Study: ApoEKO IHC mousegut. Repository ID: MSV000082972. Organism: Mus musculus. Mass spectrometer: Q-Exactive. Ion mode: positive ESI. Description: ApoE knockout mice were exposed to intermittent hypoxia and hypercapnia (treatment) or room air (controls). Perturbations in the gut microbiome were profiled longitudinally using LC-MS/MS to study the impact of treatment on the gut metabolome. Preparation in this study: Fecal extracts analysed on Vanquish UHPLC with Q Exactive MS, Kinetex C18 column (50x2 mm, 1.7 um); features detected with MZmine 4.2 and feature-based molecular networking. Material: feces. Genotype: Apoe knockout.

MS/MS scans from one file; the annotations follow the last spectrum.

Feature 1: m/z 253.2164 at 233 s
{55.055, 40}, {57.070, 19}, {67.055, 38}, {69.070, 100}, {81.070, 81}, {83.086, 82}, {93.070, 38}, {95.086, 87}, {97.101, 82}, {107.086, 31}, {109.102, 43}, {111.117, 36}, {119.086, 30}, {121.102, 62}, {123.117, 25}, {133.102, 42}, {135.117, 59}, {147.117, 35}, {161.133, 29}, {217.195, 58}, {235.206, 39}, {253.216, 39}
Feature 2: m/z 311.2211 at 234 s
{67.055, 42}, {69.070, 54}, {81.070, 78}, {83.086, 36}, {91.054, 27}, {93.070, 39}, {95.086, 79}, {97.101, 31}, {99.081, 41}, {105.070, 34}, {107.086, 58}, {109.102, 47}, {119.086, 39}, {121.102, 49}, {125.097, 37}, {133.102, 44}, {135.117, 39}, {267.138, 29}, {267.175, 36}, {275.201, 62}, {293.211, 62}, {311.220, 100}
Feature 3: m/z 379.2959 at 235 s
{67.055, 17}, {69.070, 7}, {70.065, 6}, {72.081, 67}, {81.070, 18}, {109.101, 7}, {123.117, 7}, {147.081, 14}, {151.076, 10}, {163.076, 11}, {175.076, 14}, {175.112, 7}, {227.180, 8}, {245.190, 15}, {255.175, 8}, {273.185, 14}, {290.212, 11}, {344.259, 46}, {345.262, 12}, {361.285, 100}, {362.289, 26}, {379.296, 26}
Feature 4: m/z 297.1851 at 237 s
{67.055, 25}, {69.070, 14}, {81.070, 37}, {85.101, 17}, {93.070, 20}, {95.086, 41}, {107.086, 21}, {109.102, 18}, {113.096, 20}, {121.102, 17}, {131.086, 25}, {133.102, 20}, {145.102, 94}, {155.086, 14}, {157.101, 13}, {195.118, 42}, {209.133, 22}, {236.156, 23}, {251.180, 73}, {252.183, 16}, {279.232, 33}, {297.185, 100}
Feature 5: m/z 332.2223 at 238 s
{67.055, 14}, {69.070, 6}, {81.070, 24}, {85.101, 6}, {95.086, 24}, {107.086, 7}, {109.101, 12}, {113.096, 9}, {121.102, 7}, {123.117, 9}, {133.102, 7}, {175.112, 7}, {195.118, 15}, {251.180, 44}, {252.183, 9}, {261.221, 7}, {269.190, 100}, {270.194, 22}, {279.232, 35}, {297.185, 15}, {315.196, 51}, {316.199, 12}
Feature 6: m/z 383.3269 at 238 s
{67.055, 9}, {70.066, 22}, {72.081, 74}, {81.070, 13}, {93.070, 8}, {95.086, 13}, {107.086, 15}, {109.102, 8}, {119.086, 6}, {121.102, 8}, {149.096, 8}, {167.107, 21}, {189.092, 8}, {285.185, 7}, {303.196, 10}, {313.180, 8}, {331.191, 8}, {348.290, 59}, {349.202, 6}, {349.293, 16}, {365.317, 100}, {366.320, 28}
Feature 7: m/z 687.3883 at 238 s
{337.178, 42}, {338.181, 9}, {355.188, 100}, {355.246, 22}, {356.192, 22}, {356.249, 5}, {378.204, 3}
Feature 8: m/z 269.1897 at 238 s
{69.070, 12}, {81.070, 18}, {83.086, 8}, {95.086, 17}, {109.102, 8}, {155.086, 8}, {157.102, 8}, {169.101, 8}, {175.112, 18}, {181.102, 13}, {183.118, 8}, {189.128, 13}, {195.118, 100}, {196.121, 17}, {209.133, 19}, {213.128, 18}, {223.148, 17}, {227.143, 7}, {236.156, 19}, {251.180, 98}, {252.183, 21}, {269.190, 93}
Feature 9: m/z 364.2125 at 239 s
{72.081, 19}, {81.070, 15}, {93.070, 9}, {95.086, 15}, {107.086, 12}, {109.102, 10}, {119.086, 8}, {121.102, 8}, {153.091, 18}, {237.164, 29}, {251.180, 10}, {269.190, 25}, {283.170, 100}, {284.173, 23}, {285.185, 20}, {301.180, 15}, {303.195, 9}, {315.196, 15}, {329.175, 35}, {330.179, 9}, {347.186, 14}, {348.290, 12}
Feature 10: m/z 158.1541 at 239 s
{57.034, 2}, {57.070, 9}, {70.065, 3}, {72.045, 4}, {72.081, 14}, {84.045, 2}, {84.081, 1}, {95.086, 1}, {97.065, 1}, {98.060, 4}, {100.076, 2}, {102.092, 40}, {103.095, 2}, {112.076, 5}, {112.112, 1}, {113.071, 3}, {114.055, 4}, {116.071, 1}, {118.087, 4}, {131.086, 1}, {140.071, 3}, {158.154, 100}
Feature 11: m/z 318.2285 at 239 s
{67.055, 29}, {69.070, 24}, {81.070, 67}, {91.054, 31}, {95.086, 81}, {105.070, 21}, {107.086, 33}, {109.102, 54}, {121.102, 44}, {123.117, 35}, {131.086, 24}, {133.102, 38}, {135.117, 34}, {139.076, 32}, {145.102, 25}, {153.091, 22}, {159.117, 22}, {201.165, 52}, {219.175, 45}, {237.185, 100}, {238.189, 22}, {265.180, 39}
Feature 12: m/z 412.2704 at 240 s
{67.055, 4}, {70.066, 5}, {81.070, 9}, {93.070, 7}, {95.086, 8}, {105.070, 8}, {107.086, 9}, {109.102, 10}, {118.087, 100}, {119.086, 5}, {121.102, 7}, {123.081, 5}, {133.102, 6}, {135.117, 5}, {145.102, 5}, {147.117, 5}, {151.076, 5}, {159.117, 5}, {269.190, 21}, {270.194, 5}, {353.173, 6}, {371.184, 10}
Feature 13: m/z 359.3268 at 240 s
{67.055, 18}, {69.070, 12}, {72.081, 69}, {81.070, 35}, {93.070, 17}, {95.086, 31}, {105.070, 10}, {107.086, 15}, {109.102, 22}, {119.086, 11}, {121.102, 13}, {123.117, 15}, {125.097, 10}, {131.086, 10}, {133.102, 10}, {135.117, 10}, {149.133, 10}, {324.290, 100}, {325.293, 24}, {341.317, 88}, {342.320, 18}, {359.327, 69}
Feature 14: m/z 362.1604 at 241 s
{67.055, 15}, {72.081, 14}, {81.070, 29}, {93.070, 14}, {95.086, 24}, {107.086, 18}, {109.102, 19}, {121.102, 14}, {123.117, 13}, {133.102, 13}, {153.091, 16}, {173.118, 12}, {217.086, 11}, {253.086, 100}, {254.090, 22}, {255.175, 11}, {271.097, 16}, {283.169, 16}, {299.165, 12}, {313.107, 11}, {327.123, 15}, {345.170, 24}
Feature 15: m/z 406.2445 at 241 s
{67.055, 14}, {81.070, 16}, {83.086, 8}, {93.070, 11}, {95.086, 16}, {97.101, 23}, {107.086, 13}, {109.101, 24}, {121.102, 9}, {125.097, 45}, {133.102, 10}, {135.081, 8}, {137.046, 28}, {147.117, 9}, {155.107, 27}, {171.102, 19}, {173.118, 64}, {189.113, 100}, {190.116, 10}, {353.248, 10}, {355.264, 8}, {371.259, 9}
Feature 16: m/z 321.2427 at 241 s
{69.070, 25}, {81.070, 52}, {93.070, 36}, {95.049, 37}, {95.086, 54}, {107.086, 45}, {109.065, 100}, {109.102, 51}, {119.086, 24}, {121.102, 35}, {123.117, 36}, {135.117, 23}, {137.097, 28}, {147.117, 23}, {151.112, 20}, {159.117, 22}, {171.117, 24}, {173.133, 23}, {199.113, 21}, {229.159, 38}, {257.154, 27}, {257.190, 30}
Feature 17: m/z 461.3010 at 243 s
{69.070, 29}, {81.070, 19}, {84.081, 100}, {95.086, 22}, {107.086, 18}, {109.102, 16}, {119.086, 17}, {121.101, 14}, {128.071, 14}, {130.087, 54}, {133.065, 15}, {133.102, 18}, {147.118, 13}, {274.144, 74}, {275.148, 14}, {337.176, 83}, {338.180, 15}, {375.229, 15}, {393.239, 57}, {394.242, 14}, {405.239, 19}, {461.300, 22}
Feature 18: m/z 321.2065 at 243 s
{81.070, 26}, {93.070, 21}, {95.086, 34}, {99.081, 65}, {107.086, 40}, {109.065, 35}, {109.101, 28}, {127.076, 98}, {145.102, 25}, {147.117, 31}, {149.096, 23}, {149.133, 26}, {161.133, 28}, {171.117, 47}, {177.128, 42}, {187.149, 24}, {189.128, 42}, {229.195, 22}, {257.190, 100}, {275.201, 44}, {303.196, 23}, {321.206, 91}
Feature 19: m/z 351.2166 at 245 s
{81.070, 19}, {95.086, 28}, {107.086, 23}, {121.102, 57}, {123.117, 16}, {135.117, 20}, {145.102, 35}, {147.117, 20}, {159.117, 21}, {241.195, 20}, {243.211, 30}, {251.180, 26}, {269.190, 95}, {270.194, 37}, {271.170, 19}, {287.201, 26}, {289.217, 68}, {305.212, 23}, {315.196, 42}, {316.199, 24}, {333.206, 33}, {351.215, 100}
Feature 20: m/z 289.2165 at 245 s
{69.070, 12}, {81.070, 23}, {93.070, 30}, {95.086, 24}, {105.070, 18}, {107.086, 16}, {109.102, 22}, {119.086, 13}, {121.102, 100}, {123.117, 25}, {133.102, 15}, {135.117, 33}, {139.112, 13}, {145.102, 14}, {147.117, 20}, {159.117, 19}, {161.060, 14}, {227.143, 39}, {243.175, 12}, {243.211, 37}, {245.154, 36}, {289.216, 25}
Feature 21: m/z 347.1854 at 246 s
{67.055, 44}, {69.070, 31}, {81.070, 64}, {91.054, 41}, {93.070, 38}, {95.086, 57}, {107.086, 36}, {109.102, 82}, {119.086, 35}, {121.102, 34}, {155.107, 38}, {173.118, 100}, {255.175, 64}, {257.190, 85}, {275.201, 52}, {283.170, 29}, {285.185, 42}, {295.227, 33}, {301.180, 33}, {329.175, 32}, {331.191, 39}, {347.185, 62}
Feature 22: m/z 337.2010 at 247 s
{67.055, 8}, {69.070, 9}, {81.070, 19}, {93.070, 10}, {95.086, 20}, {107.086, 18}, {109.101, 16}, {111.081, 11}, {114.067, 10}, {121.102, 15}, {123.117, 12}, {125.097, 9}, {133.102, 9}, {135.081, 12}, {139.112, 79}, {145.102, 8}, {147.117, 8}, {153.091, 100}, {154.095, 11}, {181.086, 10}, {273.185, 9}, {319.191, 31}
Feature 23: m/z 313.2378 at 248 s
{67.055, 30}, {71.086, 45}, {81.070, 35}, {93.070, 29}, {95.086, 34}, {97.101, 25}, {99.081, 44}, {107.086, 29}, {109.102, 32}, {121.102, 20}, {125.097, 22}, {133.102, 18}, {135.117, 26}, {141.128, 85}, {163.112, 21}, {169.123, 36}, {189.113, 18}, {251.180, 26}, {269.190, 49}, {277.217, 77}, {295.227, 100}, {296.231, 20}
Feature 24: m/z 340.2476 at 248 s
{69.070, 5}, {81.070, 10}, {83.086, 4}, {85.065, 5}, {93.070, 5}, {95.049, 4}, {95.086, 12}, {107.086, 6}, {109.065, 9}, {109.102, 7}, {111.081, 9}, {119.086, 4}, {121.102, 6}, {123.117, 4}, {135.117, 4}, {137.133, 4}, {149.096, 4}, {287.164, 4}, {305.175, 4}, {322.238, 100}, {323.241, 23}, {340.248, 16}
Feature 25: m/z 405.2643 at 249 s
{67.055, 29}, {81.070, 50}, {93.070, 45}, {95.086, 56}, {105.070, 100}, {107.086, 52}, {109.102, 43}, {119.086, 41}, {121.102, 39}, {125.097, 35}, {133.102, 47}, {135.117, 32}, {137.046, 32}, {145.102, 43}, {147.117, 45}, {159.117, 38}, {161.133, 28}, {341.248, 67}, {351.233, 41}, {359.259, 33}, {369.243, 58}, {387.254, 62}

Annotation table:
1 (253.2164): Ion formula C16H29O2+; adduct and structure open. Class: Fatty Acyls.
Fragment ions: 55.055: C4H7+ | 57.070: C4H9+ | 67.055: C5H7+ | 69.070: C5H9+ | 81.070: C6H9+ | 83.086: C6H11+ | 93.070: C7H9+ | 95.086: C7H11+ | 97.101: C7H13+ | 107.086: C8H11+ | 109.102: C8H13+ | 111.117: C8H15+ | 119.086: C9H11+ | 121.102: C9H13+ | 123.117: C9H15+ | 133.102: C10H13+ | 135.117: C10H15+ | 217.195: C16H25+ loss of 2 H2O | 235.206: C16H27O+ loss of H2O | 253.216: C16H29O2+ (precursor)
2 (311.2211): No confident match or formula.
3 (379.2959): Ion C22H39N2O3+, likely [M+H]+ of C22H38N2O3; structure open.
Fragment ions: 67.055: C5H7+ | 69.070: C5H9+ | 70.065: C4H8N+ | 72.081: C4H10N+ | 81.070: C6H9+ | 109.101: C8H13+ | 123.117: C9H15+ | 147.081: C10H11O+ | 151.076: C9H11O2+ | 163.076: C10H11O2+ | 175.076: C11H11O2+ | 175.112: C12H15O+ | 245.190: C17H25O+ | 290.212: C18H28NO2+ loss of C4H11NO | 344.259: C22H34NO2+ loss of H2O + NH3 | 361.285: C22H37N2O2+ loss of H2O | 379.296: C22H39N2O3+ (precursor)
4 (297.1851): Ion formula C20H25O2+; adduct and structure open. Class: Prenol lipids.
Fragment ions: 67.055: C5H7+ | 69.070: C5H9+ | 81.070: C6H9+ | 85.101: C6H13+ | 93.070: C7H9+ | 95.086: C7H11+ | 107.086: C8H11+ | 109.102: C8H13+ | 113.096: C7H13O+ | 121.102: C9H13+ | 131.086: C10H11+ | 133.102: C10H13+ | 145.102: C11H13+ | 155.086: C12H11+ | 157.101: C12H13+ | 195.118: C15H15+ | 209.133: C16H17+ loss of C4H8O2 | 236.156: C18H20+• | 251.180: C19H23+ loss of CH2O2 | 297.185: C20H25O2+ (precursor)
5 (332.2223): Ion C20H30NO3+, likely [M+NH4]+ of C20H26O3; structure open.
Fragment ions: 67.055: C5H7+ | 69.070: C5H9+ | 81.070: C6H9+ | 85.101: C6H13+ | 95.086: C7H11+ | 107.086: C8H11+ | 109.101: C8H13+ | 113.096: C7H13O+ | 121.102: C9H13+ | 123.117: C9H15+ | 133.102: C10H13+ | 175.112: C12H15O+ | 251.180: C19H23+ loss of CH7NO3 | 261.221: C18H29O+ loss of C2HNO2 | 269.190: C19H25O+ loss of CH5NO2 | 297.185: C20H25O2+ loss of H2O + NH3 | 315.196: C20H27O3+ loss of NH3
6 (383.3269): Ion C22H43N2O3+, likely [M+H]+ of C22H42N2O3; structure open.
Fragment ions: 67.055: C5H7+ | 70.066: C4H8N+ | 72.081: C4H10N+ | 81.070: C6H9+ | 93.070: C7H9+ | 95.086: C7H11+ | 107.086: C8H11+ | 109.102: C8H13+ | 119.086: C9H11+ | 121.102: C9H13+ | 149.096: C10H13O+ | 167.107: C10H15O2+ | 189.092: C12H13O2+ | 348.290: C22H38NO2+ loss of H2O + NH3 | 365.317: C22H41N2O2+ loss of H2O
7 (687.3883): Ion formula C40H56NaO8+; adduct and structure open.
Fragment ions: 337.178: C20H26NaO3+ | 355.188: C20H28NaO4+ | 355.246: C18H36NaO5+
8 (269.1897): Ion formula C19H25O+; adduct and structure open. Co-elutes with 5, which gives this ion as a fragment: possibly formed in the source.
Fragment ions: 69.070: C5H9+ | 81.070: C6H9+ | 83.086: C6H11+ | 95.086: C7H11+ | 109.102: C8H13+ | 155.086: C12H11+ | 157.102: C12H13+ | 169.101: C13H13+ | 175.112: C12H15O+ loss of C7H10 | 181.102: C14H13+ loss of C5H12O | 183.118: C14H15+ loss of C5H10O | 189.128: C13H17O+ loss of C6H8 | 195.118: C15H15+ loss of C4H10O | 209.133: C16H17+ loss of C3H8O | 213.128: C15H17O+ loss of C4H8 | 223.148: C17H19+ loss of C2H6O | 227.143: C16H19O+ loss of C3H6 | 236.156: C18H20+• | 251.180: C19H23+ loss of H2O | 269.190: C19H25O+ (precursor)
9 (364.2125): Ion C20H30NO5+, likely [M+NH4]+ of C20H26O5; structure open.
Fragment ions: 81.070: C6H9+ | 93.070: C7H9+ | 95.086: C7H11+ | 107.086: C8H11+ | 109.102: C8H13+ | 119.086: C9H11+ | 121.102: C9H13+ | 153.091: C9H13O2+ | 237.164: C18H21+ | 251.180: C19H23+ | 269.190: C19H25O+ loss of CH5NO4 | 283.170: C19H23O2+ loss of CH7NO3 | 285.185: C19H25O2+ loss of CH5NO3 | 301.180: C19H25O3+ loss of CH5NO2 | 303.195: C19H27O3+ loss of CH3NO2 | 329.175: C20H25O4+ loss of H2O + NH3 | 347.186: C20H27O5+ loss of NH3
Ranked candidates for C20H26O5 [M+NH4]+: Gibberellin A37, C=C1CC23CC1CCC2C12CCC(O)C(C)(C(=O)OC1)C2C3C(=O)O, p=18% | Gibberellin A64, C=C1C2CCC3C45CCCC(C)(C(=O)OC4)C5C(C(=O)O)C3(C2)C1O, p=6% | C=C1CC23CCC1(O)CC2C12CCCC(C)(C(=O)OC1)C2C3C(=O)O, p=6% | none of these, p=70%
10 (158.1541): Ion C9H20NO+, likely [M+H]+ of C9H19NO; structure open.
Fragment ions: 57.034: C3H5O+ | 57.070: C4H9+ | 70.065: C4H8N+ loss of C5H12O | 72.045: C3H6NO+ loss of C6H14 | 72.081: C4H10N+ loss of C5H10O | 100.076: C5H10NO+ loss of C4H10 | 102.092: C5H12NO+ loss of C4H8 | 158.154: C9H20NO+ (precursor)
Ranked candidates for C9H19NO [M+H]+: N,N-dibutylformamide, CCCCN(C=O)CCCC, p=11% | N-(2-methylpropyl)pentanamide, CCCCC(=O)NCC(C)C, p=4% | none of these, p=85%
11 (318.2285): Ion C16H32NO5+, likely [M+NH4]+ of C16H28O5; structure open.
Fragment ions: 67.055: C5H7+ | 69.070: C5H9+ | 81.070: C6H9+ | 91.054: C7H7+ | 95.086: C7H11+ | 105.070: C8H9+ | 107.086: C8H11+ | 109.102: C8H13+ | 121.102: C9H13+ | 123.117: C9H15+ | 131.086: C10H11+ | 133.102: C10H13+ | 135.117: C10H15+ | 139.076: C8H11O2+ | 145.102: C11H13+ | 153.091: C9H13O2+ | 159.117: C12H15+ | 201.165: C15H21+ | 219.175: C15H23O+ loss of CH9NO4 | 237.185: C15H25O2+ loss of CH7NO3 | 265.180: C16H25O3+ loss of 2 H2O + NH3
12 (412.2704): Ion formula C22H38NO6+; adduct and structure open.
Fragment ions: 67.055: C5H7+ | 70.066: C4H8N+ | 81.070: C6H9+ | 93.070: C7H9+ | 95.086: C7H11+ | 105.070: C8H9+ | 107.086: C8H11+ | 109.102: C8H13+ | 118.087: C5H12NO2+ | 119.086: C9H11+ | 121.102: C9H13+ | 123.081: C8H11O+ | 133.102: C10H13+ | 135.117: C10H15+ | 145.102: C11H13+ | 147.117: C11H15+ | 151.076: C9H11O2+ | 159.117: C12H15+ | 269.190: C19H25O+
13 (359.3268): Ion C20H43N2O3+, likely [M+H]+ of C20H42N2O3; structure open.
Fragment ions: 67.055: C5H7+ | 69.070: C5H9+ | 72.081: C4H10N+ | 81.070: C6H9+ | 93.070: C7H9+ | 95.086: C7H11+ | 105.070: C8H9+ | 107.086: C8H11+ | 109.102: C8H13+ | 119.086: C9H11+ | 121.102: C9H13+ | 123.117: C9H15+ | 125.097: C8H13O+ | 131.086: C10H11+ | 133.102: C10H13+ | 135.117: C10H15+ | 149.133: C11H17+ | 324.290: C20H38NO2+ loss of H2O + NH3 | 341.317: C20H41N2O2+ loss of H2O | 359.327: C20H43N2O3+ (precursor)
Ranked candidates for C20H42N2O3 [M+H]+: NCCCCNC(=O)CCCCCCCCC(O)CCCCCCO (in silico), p=9% | NCCCCNC(=O)CCCCCCCC(O)CCCCCCCO (in silico), p=7% | none of these, p=84%
14 (362.1604): Ion C19H24NO6+, likely [M+NH4]+ of C19H20O6; structure open.
Fragment ions: 67.055: C5H7+ | 81.070: C6H9+ | 93.070: C7H9+ | 95.086: C7H11+ | 107.086: C8H11+ | 109.102: C8H13+ | 121.102: C9H13+ | 123.117: C9H15+ | 133.102: C10H13+ | 153.091: C9H13O2+ | 173.118: C9H17O3+ | 217.086: C13H13O3+ | 253.086: C16H13O3+ | 255.175: C18H23O+ | 271.097: C16H15O4+ loss of C3H9NO2 | 313.107: C18H17O5+ loss of CH7NO | 327.123: C19H19O5+ loss of H2O + NH3
15 (406.2445): Ion C19H36NO8+, likely [M+NH4]+ of C19H32O8; structure open.
Fragment ions: 67.055: C5H7+ | 81.070: C6H9+ | 83.086: C6H11+ | 93.070: C7H9+ | 95.086: C7H11+ | 97.101: C7H13+ | 107.086: C8H11+ | 109.101: C8H13+ | 121.102: C9H13+ | 125.097: C8H13O+ | 133.102: C10H13+ | 135.081: C9H11O+ | 147.117: C11H15+ | 155.107: C9H15O2+ | 171.102: C9H15O3+ | 173.118: C9H17O3+ | 189.113: C9H17O4+
Ranked candidates for C19H32O8 [M+NH4]+: 9-(8-carboxyoctanoyloxymethoxy)-9-oxononanoic acid, O=C(O)CCCCCCCC(=O)OCOC(=O)CCCCCCCC(=O)O, p=20% | O=C(O)CCCCCCCC(=O)OC(CCCCCCCC(=O)O)C(=O)O (in silico), p=3% | none of these, p=77%
16 (321.2427): Level 3: related to FA 18:4 ethyl ester, with +O (+15.9949 Da). Ion C20H33O3+, neutral C20H32O3. The scaffold is a hypothesis.
Fragment ions: 69.070: C5H9+ | 81.070: C6H9+ | 93.070: C7H9+ | 95.049: C6H7O+ | 95.086: C7H11+ | 107.086: C8H11+ | 109.065: C7H9O+ | 109.102: C8H13+ | 119.086: C9H11+ | 121.102: C9H13+ | 123.117: C9H15+ | 135.117: C10H15+ | 137.097: C9H13O+ | 147.117: C11H15+ | 151.112: C10H15O+ | 159.117: C12H15+ | 171.117: C13H15+ | 173.133: C13H17+ | 257.190: C18H25O+ loss of C2H8O2
17 (461.3010): Ion formula C26H41N2O5+; adduct and structure open.
Fragment ions: 69.070: C5H9+ | 81.070: C6H9+ | 84.081: C5H10N+ | 95.086: C7H11+ | 107.086: C8H11+ | 109.102: C8H13+ | 119.086: C9H11+ | 121.101: C9H13+ | 128.071: C6H10NO2+ | 130.087: C6H12NO2+ | 133.065: C9H9O+ | 133.102: C10H13+ | 147.118: C11H15+ | 274.144: C16H20NO3+ | 337.176: C17H25N2O5+ | 375.229: C21H31N2O4+ loss of C5H10O | 393.239: C21H33N2O5+ loss of C5H8 | 405.239: C22H33N2O5+ loss of C4H8 | 461.300: C26H41N2O5+ (precursor)
18 (321.2065): Ion formula C19H29O4+; adduct and structure open.
Fragment ions: 81.070: C6H9+ | 93.070: C7H9+ | 95.086: C7H11+ | 99.081: C6H11O+ | 107.086: C8H11+ | 109.065: C7H9O+ | 109.101: C8H13+ | 127.076: C7H11O2+ | 145.102: C11H13+ | 147.117: C11H15+ | 149.096: C10H13O+ | 149.133: C11H17+ | 161.133: C12H17+ | 171.117: C13H15+ | 177.128: C12H17O+ | 187.149: C14H19+ | 189.128: C13H17O+ | 229.195: C17H25+ loss of C2H4O4 | 257.190: C18H25O+ loss of CH2O2 + H2O | 275.201: C18H27O2+ loss of CH2O2 | 303.196: C19H27O3+ loss of H2O | 321.206: C19H29O4+ (precursor)
19 (351.2166): Unknown.
20 (289.2165): Ion formula C19H29O2+; adduct and structure open. Possibly an in-source product of 19.
Fragment ions: 69.070: C5H9+ | 81.070: C6H9+ | 93.070: C7H9+ | 95.086: C7H11+ | 105.070: C8H9+ | 107.086: C8H11+ | 109.102: C8H13+ | 119.086: C9H11+ | 121.102: C9H13+ | 123.117: C9H15+ | 133.102: C10H13+ | 135.117: C10H15+ | 139.112: C9H15O+ | 145.102: C11H13+ | 147.117: C11H15+ | 159.117: C12H15+ | 161.060: C10H9O2+ | 227.143: C16H19O+ loss of C3H10O | 243.175: C17H23O+ loss of C2H6O | 243.211: C18H27+ loss of CH2O2 | 245.154: C16H21O2+ loss of C3H8 | 289.216: C19H29O2+ (precursor)
21 (347.1854): Ion formula C20H27O5+; adduct and structure open.
Fragment ions: 67.055: C5H7+ | 69.070: C5H9+ | 81.070: C6H9+ | 91.054: C7H7+ | 93.070: C7H9+ | 95.086: C7H11+ | 107.086: C8H11+ | 109.102: C8H13+ | 119.086: C9H11+ | 121.102: C9H13+ | 155.107: C9H15O2+ | 173.118: C9H17O3+ | 255.175: C18H23O+ loss of C2H4O4 | 257.190: C18H25O+ loss of C2H2O4 | 275.201: C18H27O2+ loss of C2O3 | 283.170: C19H23O2+ loss of CH2O2 + H2O | 285.185: C19H25O2+ loss of CH2O3 | 301.180: C19H25O3+ loss of CH2O2 | 329.175: C20H25O4+ loss of H2O | 347.185: C20H27O5+ (precursor)
22 (337.2010): Ion formula C19H29O5+; adduct and structure open.
Fragment ions: 67.055: C5H7+ | 69.070: C5H9+ | 81.070: C6H9+ | 93.070: C7H9+ | 95.086: C7H11+ | 107.086: C8H11+ | 109.101: C8H13+ | 111.081: C7H11O+ | 121.102: C9H13+ | 123.117: C9H15+ | 125.097: C8H13O+ | 133.102: C10H13+ | 135.081: C9H11O+ | 139.112: C9H15O+ | 145.102: C11H13+ | 147.117: C11H15+ | 153.091: C9H13O2+ | 181.086: C10H13O3+ | 273.185: C18H25O2+ loss of CH2O2 + H2O | 319.191: C19H27O4+ loss of H2O
23 (313.2378): Level 3: related to FA 18:2;O, with +O (+15.9949 Da). So [M+H]+ of C18H32O4. The scaffold is a hypothesis.
Fragment ions: 67.055: C5H7+ | 71.086: C5H11+ | 81.070: C6H9+ | 93.070: C7H9+ | 95.086: C7H11+ | 97.101: C7H13+ | 99.081: C6H11O+ | 107.086: C8H11+ | 109.102: C8H13+ | 121.102: C9H13+ | 125.097: C8H13O+ | 133.102: C10H13+ | 135.117: C10H15+ | 163.112: C11H15O+ | 169.123: C10H17O2+ | 277.217: C18H29O2+ loss of 2 H2O | 295.227: C18H31O3+ loss of H2O
24 (340.2476): Ion C19H34NO4+, likely [M+H]+ of C19H33NO4; structure open.
Fragment ions: 69.070: C5H9+ | 81.070: C6H9+ | 83.086: C6H11+ | 85.065: C5H9O+ | 93.070: C7H9+ | 95.086: C7H11+ | 107.086: C8H11+ | 109.065: C7H9O+ | 109.102: C8H13+ | 111.081: C7H11O+ | 119.086: C9H11+ | 121.102: C9H13+ | 123.117: C9H15+ | 135.117: C10H15+ | 137.133: C10H17+ | 322.238: C19H32NO3+ loss of H2O | 340.248: C19H34NO4+ (precursor)
25 (405.2643): Ion formula C24H37O5+; adduct and structure open. Class: Steroids and steroid derivatives.
Fragment ions: 67.055: C5H7+ | 81.070: C6H9+ | 93.070: C7H9+ | 95.086: C7H11+ | 105.070: C8H9+ | 107.086: C8H11+ | 109.102: C8H13+ | 119.086: C9H11+ | 121.102: C9H13+ | 125.097: C8H13O+ | 133.102: C10H13+ | 135.117: C10H15+ | 145.102: C11H13+ | 147.117: C11H15+ | 159.117: C12H15+ | 161.133: C12H17+ | 341.248: C23H33O2+ loss of CH2O2 + H2O | 351.233: C24H31O2+ loss of 3 H2O | 359.259: C23H35O3+ loss of CH2O2 | 369.243: C24H33O3+ loss of 2 H2O | 387.254: C24H35O4+ loss of H2O
